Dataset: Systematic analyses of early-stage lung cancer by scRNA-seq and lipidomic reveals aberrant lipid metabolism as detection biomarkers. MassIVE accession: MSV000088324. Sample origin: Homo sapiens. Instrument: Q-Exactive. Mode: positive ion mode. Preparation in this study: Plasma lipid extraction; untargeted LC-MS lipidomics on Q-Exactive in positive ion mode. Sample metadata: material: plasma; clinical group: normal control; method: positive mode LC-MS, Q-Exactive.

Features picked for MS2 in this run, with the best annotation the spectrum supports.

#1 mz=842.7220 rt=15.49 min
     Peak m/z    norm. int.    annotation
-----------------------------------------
       59.061           100
       67.055            77       C5H7+
       69.071            43       C5H9+
       71.086            10      C5H11+
       79.055            29       C6H7+
       81.071            93       C6H9+
       83.086            27      C6H11+
       91.055            18       C7H7+
       93.071            40       C7H9+
       95.086            74      C7H11+
       97.102            20      C7H13+
      105.071            14       C8H9+
      107.086            25      C8H11+
      109.102            44      C8H13+
      119.086            13      C9H11+
      121.102            28      C9H13+
      123.117            17      C9H15+
      133.102            17     C10H13+
      135.117            25     C10H15+
      184.074            53
      331.225            12
      367.335            13     C27H43+
      441.153            13
      545.458            90   C35H61O4+
      546.461            24
      547.473            13   C35H63O4+
      571.474            14   C37H63O4+
      599.505            46   C39H67O4+
Call: Precursor ion composition C53H96NO6+; no structure assigned.

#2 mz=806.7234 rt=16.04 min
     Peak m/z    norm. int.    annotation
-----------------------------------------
       57.071            33       C4H9+
       67.055            48       C5H7+
       69.071            49       C5H9+
       71.086            43      C5H11+
       81.071            85       C6H9+
       83.086            42      C6H11+
       85.102            25      C6H13+
       93.071            28       C7H9+
       95.086           100      C7H11+
       97.102            28      C7H13+
      105.071            22       C8H9+
      107.086            23      C8H11+
      109.102            53      C8H13+
      121.102            31      C9H13+
      123.117            29      C9H15+
      159.117            44     C12H15+
      184.074            52
      335.257            58
      367.337            47     C27H43+
      368.340            25
      399.363            96    C28H47O+
      400.366            36
      509.459            36   C32H61O4+
      535.473            38   C34H63O4+
      547.473            32   C35H63O4+
      769.589            32
      770.593            31
      771.593            24
Call: Level 3: TG 47:2 | C50H92O6 | [M+NH4]+.

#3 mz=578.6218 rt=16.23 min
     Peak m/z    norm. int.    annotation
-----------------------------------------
       50.066             1
       55.055             1       C4H7+
       57.071            10       C4H9+
       67.055             4       C5H7+
       69.071             4       C5H9+
       71.086             8      C5H11+
       72.089             1
       74.061             1     C3H8NO+
       81.071             6       C6H9+
       83.086             1      C6H11+
       85.102             5      C6H13+
       91.932             4
       95.086             5      C7H11+
       96.089             1
       97.102             1      C7H13+
      109.102             2      C8H13+
      121.102             1      C9H13+
      246.850             1
      270.279             1   C17H36NO+
      298.312             1   C19H40NO+
      326.342             1   C21H44NO+
      427.228             1
      578.624           100 C39H80NO+ (precursor)
Call: The ion is C39H80NO+. (p = 0.96).
Chance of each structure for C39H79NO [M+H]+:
0.30 nonatriacontanamide, CCCCCCCCCCCCCCCCCCCCCCCCCCCCCCCCCCCCCCC(N)=O
0.70 other
